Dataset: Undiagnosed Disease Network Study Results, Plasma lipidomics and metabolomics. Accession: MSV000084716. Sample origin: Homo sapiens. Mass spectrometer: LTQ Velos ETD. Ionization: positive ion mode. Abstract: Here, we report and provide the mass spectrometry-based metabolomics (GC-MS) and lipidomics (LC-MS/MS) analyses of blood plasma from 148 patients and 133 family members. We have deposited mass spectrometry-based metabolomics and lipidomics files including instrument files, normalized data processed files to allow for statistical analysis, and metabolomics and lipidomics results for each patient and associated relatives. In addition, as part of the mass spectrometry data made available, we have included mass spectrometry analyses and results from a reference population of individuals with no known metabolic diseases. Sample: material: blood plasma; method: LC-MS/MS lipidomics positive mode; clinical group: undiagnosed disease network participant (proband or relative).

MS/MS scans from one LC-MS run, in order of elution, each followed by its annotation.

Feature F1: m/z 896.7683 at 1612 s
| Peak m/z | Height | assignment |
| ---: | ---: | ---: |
| 599.5040 | 100 | C39H67O4+ |
| 337.2744 | 5 | C21H37O3+ |
| 263.2373 | 17 | C18H31O+ |
| 245.2271 | 5 | C18H29+ |
| 175.1483 | 5 | C13H19+ |
| 161.1328 | 5 | C12H17+ |
| 149.1325 | 5 | C11H17+ |
| 135.1170 | 6 | C10H15+ |
| 123.1169 | 8 | C9H15+ |
| 121.1013 | 6 | C9H13+ |
| 109.1011 | 10 | C8H13+ |
| 107.0855 | 4 | C8H11+ |
| 95.0854 | 14 | C7H11+ |
| 93.0698 | 5 | C7H9+ |
Assignment: triacylglycerol; TG 54:6; C57H98O6; [M+NH4]+.

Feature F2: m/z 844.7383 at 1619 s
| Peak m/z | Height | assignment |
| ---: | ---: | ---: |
| 599.5042 | 17 | C39H67O4+ |
| 573.4880 | 33 | C37H65O4+ |
| 571.4728 | 40 | C37H63O4+ |
| 549.4879 | 100 | C35H65O4+ |
| 547.4731 | 17 | C35H63O4+ |
| 545.4570 | 17 | C35H61O4+ |
| 313.2744 | 14 | C19H37O3+ |
| 311.2585 | 15 | C19H35O3+ |
| 243.2109 | 15 | C18H27+ |
| 163.1482 | 16 | C12H19+ |
| 135.1169 | 17 | C10H15+ |
| 121.1012 | 21 | C9H13+ |
| 109.1012 | 16 | C8H13+ |
| 95.0853 | 20 | C7H11+ |
Assignment: [M+NH4]+ of TG 50:4, C53H94O6 (rule-based lipid annotation).

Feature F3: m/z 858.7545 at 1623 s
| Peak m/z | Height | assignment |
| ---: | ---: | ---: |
| 599.5041 | 40 | C39H67O4+ |
| 587.5037 | 20 | C38H67O4+ |
| 573.4880 | 19 | C37H65O4+ |
| 562.4930 | 7 |  |
| 561.4883 | 100 | C36H65O4+ |
| 559.4721 | 9 | C36H63O4+ |
| 263.2372 | 15 | C18H31O+ |
| 149.1327 | 6 | C11H17+ |
| 137.1326 | 5 | C10H17+ |
| 135.1170 | 8 | C10H15+ |
| 123.1169 | 11 | C9H15+ |
| 121.1012 | 9 | C9H13+ |
| 109.1011 | 13 | C8H13+ |
| 95.0853 | 19 | C7H11+ |
Assignment: [M+NH4]+ of TG 51:4, C54H96O6 (rule-based lipid annotation).

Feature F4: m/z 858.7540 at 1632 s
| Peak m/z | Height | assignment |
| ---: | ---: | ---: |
| 601.5202 | 27 | C39H69O4+ |
| 599.5046 | 40 | C39H67O4+ |
| 585.4880 | 33 | C38H65O4+ |
| 573.4877 | 23 | C37H65O4+ |
| 563.5045 | 100 | C36H67O4+ |
| 561.4886 | 60 | C36H65O4+ |
| 559.4730 | 35 | C36H63O4+ |
| 339.2898 | 20 | C21H39O3+ |
| 135.1171 | 28 | C10H15+ |
| 123.1169 | 21 | C9H15+ |
| 121.1013 | 33 | C9H13+ |
| 109.1012 | 33 | C8H13+ |
| 95.0854 | 43 | C7H11+ |
| 93.0697 | 18 | C7H9+ |
Assignment: [M+NH4]+ of TG 51:4, C54H96O6 (rule-based lipid annotation). Only the total of carbons and double bonds is known.

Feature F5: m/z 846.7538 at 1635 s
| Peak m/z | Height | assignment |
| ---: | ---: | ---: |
| 601.5213 | 29 |  |
| 575.5062 | 67 |  |
| 573.4877 | 67 | C37H65O4+ |
| 549.4893 | 100 | C35H65O4+ |
| 547.4727 | 48 | C35H63O4+ |
| 265.2535 | 10 | C18H33O+ |
| 263.2367 | 10 | C18H31O+ |
| 237.2223 | 10 | C16H29O+ |
| 135.1170 | 11 | C10H15+ |
| 123.1170 | 17 | C9H15+ |
| 121.1017 | 18 | C9H13+ |
| 109.1010 | 13 | C8H13+ |
| 97.1019 | 7 | C7H13+ |
| 95.0856 | 27 | C7H11+ |
Assignment: Lipid: TG 50:3 (C53H96O6, [M+NH4]+). Only the total of carbons and double bonds is known.

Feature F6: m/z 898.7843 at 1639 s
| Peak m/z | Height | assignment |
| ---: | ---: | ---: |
| 601.5192 | 100 | C39H69O4+ |
| 599.5035 | 50 | C39H67O4+ |
| 265.2527 | 8 | C18H33O+ |
| 263.2373 | 16 | C18H31O+ |
| 175.1473 | 4 | C13H19+ |
| 163.1485 | 5 | C12H19+ |
| 161.1325 | 4 | C12H17+ |
| 149.1322 | 5 | C11H17+ |
| 135.1170 | 9 | C10H15+ |
| 123.1169 | 8 | C9H15+ |
| 121.1010 | 9 | C9H13+ |
| 109.1012 | 10 | C8H13+ |
| 107.0854 | 4 | C8H11+ |
| 95.0852 | 16 | C7H11+ |
Assignment: Level 3: TG 54:5 | C57H100O6 | [M+NH4]+.

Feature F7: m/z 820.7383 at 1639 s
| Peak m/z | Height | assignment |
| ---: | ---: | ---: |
| 577.5175 | 11 | C37H69O4+ |
| 575.5034 | 82 | C37H67O4+ |
| 549.4875 | 25 | C35H65O4+ |
| 547.4723 | 98 | C35H63O4+ |
| 523.4723 | 100 | C33H63O4+ |
| 521.4566 | 28 | C33H61O4+ |
| 263.2372 | 11 | C18H31O+ |
| 239.2372 | 11 | C16H31O+ |
| 211.2057 | 15 | C14H27O+ |
| 137.1326 | 7 | C10H17+ |
| 123.1169 | 13 | C9H15+ |
| 109.1011 | 20 | C8H13+ |
| 97.1010 | 7 | C7H13+ |
| 95.0853 | 23 | C7H11+ |
Assignment: [M+NH4]+ of TG 48:2, C51H94O6 (rule-based lipid annotation).

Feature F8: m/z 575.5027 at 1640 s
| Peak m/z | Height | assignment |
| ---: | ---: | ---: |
| 575.5035 | 100 | C37H67O4+ (precursor) |
| 263.2373 | 18 | C18H31O+ |
| 239.2374 | 9 | C16H31O+ |
| 149.1326 | 7 | C11H17+ |
| 137.1326 | 11 | C10H17+ |
| 135.1170 | 12 | C10H15+ |
| 133.1012 | 6 | C10H13+ |
| 123.1169 | 20 | C9H15+ |
| 121.1013 | 13 | C9H13+ |
| 109.1012 | 30 | C8H13+ |
| 107.0855 | 7 | C8H11+ |
| 97.1010 | 12 | C7H13+ |
| 95.0854 | 42 | C7H11+ |
| 93.0697 | 7 | C7H9+ |
Assignment: The ion is C37H67O4+. Class: Glycerolipids.

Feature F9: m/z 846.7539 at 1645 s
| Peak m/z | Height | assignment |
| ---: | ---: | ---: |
| 601.5196 | 17 | C39H69O4+ |
| 577.5193 | 11 | C37H69O4+ |
| 575.5037 | 42 | C37H67O4+ |
| 573.4879 | 100 | C37H65O4+ |
| 551.5041 | 51 | C35H67O4+ |
| 549.4880 | 59 | C35H65O4+ |
| 547.4731 | 25 | C35H63O4+ |
| 313.2744 | 16 | C19H37O3+ |
| 239.2372 | 14 | C16H31O+ |
| 135.1170 | 13 | C10H15+ |
| 123.1169 | 14 | C9H15+ |
| 121.1012 | 14 | C9H13+ |
| 109.1012 | 16 | C8H13+ |
| 95.0854 | 26 | C7H11+ |
Assignment: triacylglycerol; TG 50:3; C53H96O6; [M+NH4]+.

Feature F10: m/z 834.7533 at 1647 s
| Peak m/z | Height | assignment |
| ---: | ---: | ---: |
| 589.5204 | 26 | C38H69O4+ |
| 575.5039 | 59 | C37H67O4+ |
| 563.5042 | 81 | C36H67O4+ |
| 561.4886 | 57 | C36H65O4+ |
| 549.4882 | 61 | C35H65O4+ |
| 537.4887 | 16 | C34H65O4+ |
| 535.4725 | 100 | C34H63O4+ |
| 265.2528 | 12 | C18H33O+ |
| 237.2217 | 13 | C16H29O+ |
| 135.1170 | 15 | C10H15+ |
| 121.1013 | 16 | C9H13+ |
| 109.1012 | 19 | C8H13+ |
| 97.1010 | 12 | C7H13+ |
| 95.0854 | 25 | C7H11+ |
Assignment: Level 3: TG 49:2 | C52H96O6 | [M+NH4]+.

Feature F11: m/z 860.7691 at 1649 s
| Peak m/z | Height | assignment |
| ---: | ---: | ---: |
| 601.5180 | 48 | C39H69O4+ |
| 589.5179 | 20 | C38H69O4+ |
| 587.5054 | 35 | C38H67O4+ |
| 575.5037 | 58 | C37H67O4+ |
| 563.5040 | 100 | C36H67O4+ |
| 561.4885 | 74 | C36H65O4+ |
| 265.2517 | 17 |  |
| 263.2370 | 11 | C18H31O+ |
| 251.2358 | 15 |  |
| 225.2215 | 10 | C15H29O+ |
| 135.1173 | 14 | C10H15+ |
| 123.1162 | 11 | C9H15+ |
| 109.1012 | 24 | C8H13+ |
| 95.0853 | 22 | C7H11+ |
Assignment: triacylglycerol; TG 51:3; C54H98O6; [M+NH4]+.

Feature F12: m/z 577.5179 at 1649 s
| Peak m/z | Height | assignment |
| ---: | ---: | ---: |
| 577.5193 | 100 | C37H69O4+ (precursor) |
| 265.2529 | 22 | C18H33O+ |
| 247.2423 | 11 | C18H31+ |
| 239.2374 | 15 | C16H31O+ |
| 149.1327 | 14 | C11H17+ |
| 137.1327 | 11 | C10H17+ |
| 135.1170 | 24 | C10H15+ |
| 123.1169 | 22 | C9H15+ |
| 121.1013 | 25 | C9H13+ |
| 111.1168 | 12 | C8H15+ |
| 109.1012 | 43 | C8H13+ |
| 97.1010 | 25 | C7H13+ |
| 95.0854 | 62 | C7H11+ |
| 93.0697 | 9 | C7H9+ |
Assignment: The ion is C37H69O4+. Class: Glycerolipids.

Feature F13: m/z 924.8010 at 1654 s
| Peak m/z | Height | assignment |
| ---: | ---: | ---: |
| 651.5348 | 90 | C43H71O4+ |
| 625.5193 | 100 | C41H69O4+ |
| 603.5345 | 55 | C39H71O4+ |
| 577.5202 | 95 | C37H69O4+ |
| 575.5034 | 33 | C37H67O4+ |
| 339.2889 | 50 | C21H39O3+ |
| 135.1170 | 41 | C10H15+ |
| 131.0855 | 32 | C10H11+ |
| 121.1012 | 44 | C9H13+ |
| 119.0854 | 37 | C9H11+ |
| 109.1011 | 43 | C8H13+ |
| 95.0853 | 65 | C7H11+ |
| 93.0697 | 31 | C7H9+ |
| 91.0539 | 31 | C7H7+ |
Assignment: Lipid: TG 56:6 (C59H102O6, [M+NH4]+).

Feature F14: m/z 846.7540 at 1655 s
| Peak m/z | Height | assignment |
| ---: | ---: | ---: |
| 577.5189 | 25 | C37H69O4+ |
| 573.4880 | 93 | C37H65O4+ |
| 551.5042 | 100 | C35H67O4+ |
| 549.4881 | 14 | C35H65O4+ |
| 547.4718 | 15 | C35H63O4+ |
| 313.2742 | 44 | C19H37O3+ |
| 243.2108 | 15 | C18H27+ |
| 239.2372 | 22 | C16H31O+ |
| 163.1482 | 15 | C12H19+ |
| 123.1169 | 12 | C9H15+ |
| 121.1013 | 14 | C9H13+ |
| 109.1012 | 19 | C8H13+ |
| 95.0853 | 26 | C7H11+ |
| 93.0696 | 12 | C7H9+ |
Assignment: Level 3: TG 50:3 | C53H96O6 | [M+NH4]+.

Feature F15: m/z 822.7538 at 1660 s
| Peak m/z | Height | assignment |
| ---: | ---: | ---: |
| 577.5193 | 57 | C37H69O4+ |
| 551.5040 | 20 | C35H67O4+ |
| 549.4880 | 100 | C35H65O4+ |
| 523.4725 | 66 | C33H63O4+ |
| 265.2532 | 9 | C18H33O+ |
| 239.2372 | 11 | C16H31O+ |
| 211.2059 | 9 | C14H27O+ |
| 137.1327 | 4 | C10H17+ |
| 135.1169 | 4 | C10H15+ |
| 123.1169 | 7 | C9H15+ |
| 121.1011 | 5 | C9H13+ |
| 109.1011 | 11 | C8H13+ |
| 97.1010 | 6 | C7H13+ |
| 95.0853 | 14 | C7H11+ |
Assignment: [M+NH4]+ of TG 48:1, C51H96O6 (rule-based lipid annotation).

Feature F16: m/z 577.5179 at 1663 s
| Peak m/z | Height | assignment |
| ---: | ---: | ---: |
| 577.5186 | 100 | C37H69O4+ (precursor) |
| 265.2529 | 23 | C18H33O+ |
| 247.2425 | 11 | C18H31+ |
| 239.2377 | 13 | C16H31O+ |
| 149.1327 | 16 | C11H17+ |
| 137.1327 | 12 | C10H17+ |
| 135.1170 | 32 | C10H15+ |
| 123.1169 | 25 | C9H15+ |
| 121.1013 | 31 | C9H13+ |
| 111.1169 | 14 | C8H15+ |
| 109.1012 | 48 | C8H13+ |
| 97.1010 | 31 | C7H13+ |
| 95.0854 | 67 | C7H11+ |
| 93.0697 | 10 | C7H9+ |
Assignment: The ion is C37H69O4+.

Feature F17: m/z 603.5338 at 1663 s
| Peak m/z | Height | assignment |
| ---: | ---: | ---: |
| 603.5338 | 100 | C39H71O4+ (precursor) |
| 265.2530 | 30 | C18H33O+ |
| 247.2423 | 14 | C18H31+ |
| 163.1484 | 7 | C12H19+ |
| 149.1327 | 14 | C11H17+ |
| 135.1170 | 28 | C10H15+ |
| 123.1169 | 14 | C9H15+ |
| 121.1012 | 27 | C9H13+ |
| 111.1168 | 11 | C8H15+ |
| 109.1012 | 27 | C8H13+ |
| 107.0855 | 8 | C8H11+ |
| 97.1010 | 20 | C7H13+ |
| 95.0854 | 38 | C7H11+ |
| 93.0697 | 9 | C7H9+ |
Assignment: The ion is C39H71O4+. Class: Glycerolipids.

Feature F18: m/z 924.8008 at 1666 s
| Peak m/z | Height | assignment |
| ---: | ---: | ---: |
| 651.5367 | 30 | C43H71O4+ |
| 625.5195 | 38 | C41H69O4+ |
| 603.5352 | 91 | C39H71O4+ |
| 577.5199 | 100 | C37H69O4+ |
| 341.3055 | 28 | C21H41O3+ |
| 339.2897 | 29 | C21H39O3+ |
| 265.2528 | 23 | C18H33O+ |
| 203.1797 | 37 | C15H23+ |
| 133.1013 | 25 | C10H13+ |
| 121.1013 | 29 | C9H13+ |
| 119.0856 | 26 | C9H11+ |
| 109.1012 | 30 | C8H13+ |
| 95.0854 | 46 | C7H11+ |
| 91.0541 | 27 | C7H7+ |
Assignment: Lipid: TG 56:6 (C59H102O6, [M+NH4]+).

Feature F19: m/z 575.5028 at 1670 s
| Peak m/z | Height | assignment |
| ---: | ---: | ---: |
| 575.5037 | 100 | C37H67O4+ (precursor) |
| 263.2373 | 20 | C18H31O+ |
| 245.2267 | 6 | C18H29+ |
| 239.2374 | 12 | C16H31O+ |
| 149.1327 | 7 | C11H17+ |
| 137.1327 | 10 | C10H17+ |
| 135.1170 | 10 | C10H15+ |
| 123.1169 | 20 | C9H15+ |
| 121.1013 | 12 | C9H13+ |
| 109.1012 | 30 | C8H13+ |
| 107.0855 | 6 | C8H11+ |
| 97.1010 | 10 | C7H13+ |
| 95.0853 | 40 | C7H11+ |
| 93.0697 | 6 | C7H9+ |
Assignment: The ion is C37H67O4+.

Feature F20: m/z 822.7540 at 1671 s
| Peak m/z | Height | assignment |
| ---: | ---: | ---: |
| 577.5195 | 49 | C37H69O4+ |
| 551.5045 | 32 | C35H67O4+ |
| 549.4882 | 100 | C35H65O4+ |
| 523.4728 | 63 | C33H63O4+ |
| 313.2746 | 8 | C19H37O3+ |
| 265.2528 | 7 | C18H33O+ |
| 239.2375 | 11 | C16H31O+ |
| 211.2058 | 8 | C14H27O+ |
| 135.1171 | 4 | C10H15+ |
| 123.1169 | 7 | C9H15+ |
| 121.1014 | 5 | C9H13+ |
| 109.1012 | 12 | C8H13+ |
| 97.1011 | 7 | C7H13+ |
| 95.0854 | 15 | C7H11+ |
Assignment: [M+NH4]+ of TG 48:1, C51H96O6 (rule-based lipid annotation).

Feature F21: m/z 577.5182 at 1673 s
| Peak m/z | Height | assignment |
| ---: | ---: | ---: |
| 577.5186 | 100 | C37H69O4+ (precursor) |
| 265.2528 | 20 | C18H33O+ |
| 247.2424 | 11 | C18H31+ |
| 239.2373 | 16 | C16H31O+ |
| 149.1326 | 14 | C11H17+ |
| 137.1327 | 12 | C10H17+ |
| 135.1170 | 28 | C10H15+ |
| 123.1169 | 25 | C9H15+ |
| 121.1013 | 28 | C9H13+ |
| 111.1168 | 13 | C8H15+ |
| 109.1012 | 49 | C8H13+ |
| 97.1010 | 29 | C7H13+ |
| 95.0854 | 72 | C7H11+ |
| 93.0697 | 10 | C7H9+ |
Assignment: The ion is C37H69O4+. Class: Glycerolipids.

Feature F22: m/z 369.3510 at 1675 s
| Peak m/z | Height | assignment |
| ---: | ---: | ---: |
| 369.3524 | 100 | C27H45+ (precursor) |
| 287.2742 | 4 | C21H35+ |
| 259.2426 | 6 | C19H31+ |
| 257.2271 | 5 | C19H29+ |
| 243.2112 | 6 | C18H27+ |
| 215.1799 | 5 | C16H23+ |
| 189.1642 | 4 | C14H21+ |
| 175.1485 | 6 | C13H19+ |
| 161.1329 | 13 | C12H17+ |
| 149.1328 | 6 | C11H17+ |
| 147.1172 | 14 | C11H15+ |
| 135.1171 | 10 | C10H15+ |
| 109.1013 | 6 | C8H13+ |
| 95.0854 | 5 | C7H11+ |
Assignment: The ion is C27H45+. Class: Steroids and steroid derivatives.

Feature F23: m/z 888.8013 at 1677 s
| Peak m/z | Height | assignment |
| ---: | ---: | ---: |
| 603.5349 | 41 | C39H71O4+ |
| 601.5192 | 19 | C39H69O4+ |
| 591.5355 | 22 | C38H71O4+ |
| 589.5200 | 100 | C38H69O4+ |
| 265.2527 | 16 | C18H33O+ |
| 251.2374 | 6 | C17H31O+ |
| 247.2424 | 5 | C18H31+ |
| 149.1325 | 5 | C11H17+ |
| 135.1170 | 11 | C10H15+ |
| 123.1170 | 6 | C9H15+ |
| 121.1012 | 10 | C9H13+ |
| 109.1011 | 9 | C8H13+ |
| 97.1010 | 7 | C7H13+ |
| 95.0853 | 13 | C7H11+ |
Assignment: triacylglycerol; TG 53:3; C56H102O6; [M+NH4]+.

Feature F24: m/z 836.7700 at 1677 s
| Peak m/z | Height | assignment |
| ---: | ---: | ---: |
| 591.5355 | 9 | C38H71O4+ |
| 577.5197 | 54 | C37H69O4+ |
| 563.5043 | 100 | C36H67O4+ |
| 551.5045 | 22 | C35H67O4+ |
| 549.4873 | 14 | C35H65O4+ |
| 537.4888 | 72 | C34H65O4+ |
| 265.2533 | 11 | C18H33O+ |
| 239.2374 | 12 | C16H31O+ |
| 225.2220 | 6 | C15H29O+ |
| 123.1170 | 8 | C9H15+ |
| 121.1012 | 7 | C9H13+ |
| 109.1012 | 15 | C8H13+ |
| 97.1010 | 8 | C7H13+ |
| 95.0854 | 21 | C7H11+ |
Assignment: Level 3: TG 49:1 | C52H98O6 | [M+NH4]+. Only the total of carbons and double bonds is known.

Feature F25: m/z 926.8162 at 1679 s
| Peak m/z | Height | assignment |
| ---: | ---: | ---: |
| 653.5507 | 69 | C43H73O4+ |
| 629.5518 | 16 | C41H73O4+ |
| 627.5350 | 88 | C41H71O4+ |
| 603.5346 | 33 | C39H71O4+ |
| 577.5191 | 100 | C37H69O4+ |
| 339.2897 | 22 | C21H39O3+ |
| 315.2685 | 25 | C22H35O+ |
| 265.2527 | 25 | C18H33O+ |
| 203.1797 | 19 | C15H23+ |
| 135.1170 | 24 | C10H15+ |
| 121.1012 | 26 | C9H13+ |
| 109.1012 | 28 | C8H13+ |
| 105.0697 | 16 | C8H9+ |
| 95.0853 | 36 | C7H11+ |
Assignment: Lipid: TG 56:5 (C59H104O6, [M+NH4]+).

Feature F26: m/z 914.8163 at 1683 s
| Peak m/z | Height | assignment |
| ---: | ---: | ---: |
| 627.5354 | 15 | C41H71O4+ |
| 617.5508 | 90 | C40H73O4+ |
| 615.5355 | 100 | C40H71O4+ |
| 603.5348 | 20 | C39H71O4+ |
| 601.5198 | 62 | C39H69O4+ |
| 265.2529 | 20 | C18H33O+ |
| 263.2375 | 15 | C18H31O+ |
| 149.1327 | 13 | C11H17+ |
| 135.1170 | 22 | C10H15+ |
| 123.1169 | 17 | C9H15+ |
| 121.1013 | 22 | C9H13+ |
| 109.1012 | 25 | C8H13+ |
| 97.1010 | 14 | C7H13+ |
| 95.0854 | 36 | C7H11+ |
Assignment: [M+NH4]+ of TG 55:4, C58H104O6 (rule-based lipid annotation).

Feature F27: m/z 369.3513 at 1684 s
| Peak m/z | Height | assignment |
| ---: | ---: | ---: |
| 369.3520 | 100 | C27H45+ (precursor) |
| 259.2424 | 5 | C19H31+ |
| 257.2269 | 5 | C19H29+ |
| 243.2109 | 5 | C18H27+ |
| 215.1797 | 6 | C16H23+ |
| 203.1795 | 4 | C15H23+ |
| 189.1641 | 4 | C14H21+ |
| 175.1484 | 6 | C13H19+ |
| 161.1326 | 14 | C12H17+ |
| 149.1326 | 6 | C11H17+ |
| 147.1170 | 12 | C11H15+ |
| 135.1169 | 10 | C10H15+ |
| 109.1011 | 5 | C8H13+ |
| 95.0853 | 5 | C7H11+ |
Assignment: The ion is C27H45+. Class: Steroids and steroid derivatives.

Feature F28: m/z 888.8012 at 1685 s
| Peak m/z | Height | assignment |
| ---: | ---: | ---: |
| 871.8538 | 69 |  |
| 871.1949 | 3 |  |
| 853.8268 | 9 |  |
| 617.6395 | 2 |  |
| 615.5933 | 18 | C38H79O5+ |
| 603.5534 | 25 |  |
| 601.5762 | 100 | C37H77O5+ |
| 591.5683 | 74 |  |
| 589.5544 | 93 | C39H73O3+ |
| 587.5383 | 5 | C39H71O3+ |
| 577.5886 | 9 |  |
| 575.5417 | 8 | C38H71O3+ |
| 563.6004 | 2 |  |
| 327.3619 | 2 |  |
Assignment: Ion C56H106NO6+, likely [M+NH4]+ of C56H102O6; structure open. Class: Glycerolipids.

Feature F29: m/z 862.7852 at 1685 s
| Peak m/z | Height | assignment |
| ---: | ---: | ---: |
| 603.5349 | 27 | C39H71O4+ |
| 591.5346 | 12 | C38H71O4+ |
| 589.5197 | 92 | C38H69O4+ |
| 577.5192 | 54 | C37H69O4+ |
| 575.5038 | 58 | C37H67O4+ |
| 565.5190 | 63 | C36H69O4+ |
| 563.5040 | 100 | C36H67O4+ |
| 265.2529 | 15 | C18H33O+ |
| 135.1169 | 13 | C10H15+ |
| 123.1169 | 13 | C9H15+ |
| 121.1012 | 14 | C9H13+ |
| 109.1012 | 21 | C8H13+ |
| 97.1009 | 13 | C7H13+ |
| 95.0853 | 29 | C7H11+ |
Assignment: triacylglycerol; TG 51:2; C54H100O6; [M+NH4]+.

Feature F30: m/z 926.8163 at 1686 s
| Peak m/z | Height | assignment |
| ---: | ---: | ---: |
| 627.5345 | 28 | C41H71O4+ |
| 625.5195 | 26 | C41H69O4+ |
| 605.5508 | 100 | C39H73O4+ |
| 341.3053 | 34 | C21H41O3+ |
| 339.2895 | 35 | C21H39O3+ |
| 269.2265 | 18 | C20H29+ |
| 203.1797 | 38 | C15H23+ |
| 133.1012 | 22 | C10H13+ |
| 121.1012 | 17 | C9H13+ |
| 119.0855 | 21 | C9H11+ |
| 109.1012 | 16 | C8H13+ |
| 105.0697 | 17 | C8H9+ |
| 95.0853 | 23 | C7H11+ |
| 91.0540 | 19 | C7H7+ |
Assignment: Level 3: TG 56:5 | C59H104O6 | [M+NH4]+. Sum composition; the individual chains are not resolved.

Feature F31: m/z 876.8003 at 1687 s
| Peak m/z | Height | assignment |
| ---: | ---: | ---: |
| 715.5701 | 7 |  |
| 684.7123 | 6 |  |
| 669.2735 | 7 |  |
| 603.5344 | 46 | C39H71O4+ |
| 577.5193 | 100 | C37H69O4+ |
| 539.5482 | 6 |  |
| 280.3345 | 8 |  |
| 265.2529 | 12 | C18H33O+ |
| 251.8597 | 6 |  |
| 239.2381 | 11 |  |
| 186.9546 | 6 |  |
| 135.1171 | 7 | C10H15+ |
| 109.1018 | 9 | C8H13+ |
| 95.0857 | 12 | C7H11+ |
Assignment: triacylglycerol; TG 52:2; C55H102O6; [M+NH4]+.

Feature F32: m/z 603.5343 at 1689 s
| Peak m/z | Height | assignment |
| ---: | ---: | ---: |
| 603.5356 | 100 | C39H71O4+ (precursor) |
| 265.2531 | 51 | C18H33O+ |
| 247.2425 | 25 | C18H31+ |
| 163.1485 | 11 | C12H19+ |
| 149.1328 | 29 | C11H17+ |
| 135.1171 | 55 | C10H15+ |
| 123.1170 | 20 | C9H15+ |
| 121.1014 | 53 | C9H13+ |
| 111.1169 | 21 | C8H15+ |
| 109.1013 | 50 | C8H13+ |
| 107.0856 | 17 | C8H11+ |
| 97.1011 | 40 | C7H13+ |
| 95.0854 | 71 | C7H11+ |
| 93.0698 | 16 | C7H9+ |
Assignment: The ion is C39H71O4+.

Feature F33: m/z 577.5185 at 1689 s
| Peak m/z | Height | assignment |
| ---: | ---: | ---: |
| 577.5199 | 100 | C37H69O4+ (precursor) |
| 265.2530 | 21 | C18H33O+ |
| 247.2424 | 10 | C18H31+ |
| 239.2375 | 14 | C16H31O+ |
| 151.1484 | 5 | C11H19+ |
| 149.1327 | 9 | C11H17+ |
| 137.1328 | 8 | C10H17+ |
| 135.1171 | 18 | C10H15+ |
| 123.1170 | 17 | C9H15+ |
| 121.1013 | 17 | C9H13+ |
| 111.1168 | 9 | C8H15+ |
| 109.1012 | 31 | C8H13+ |
| 97.1010 | 18 | C7H13+ |
| 95.0854 | 42 | C7H11+ |
Assignment: The ion is C37H69O4+. Class: Glycerolipids.
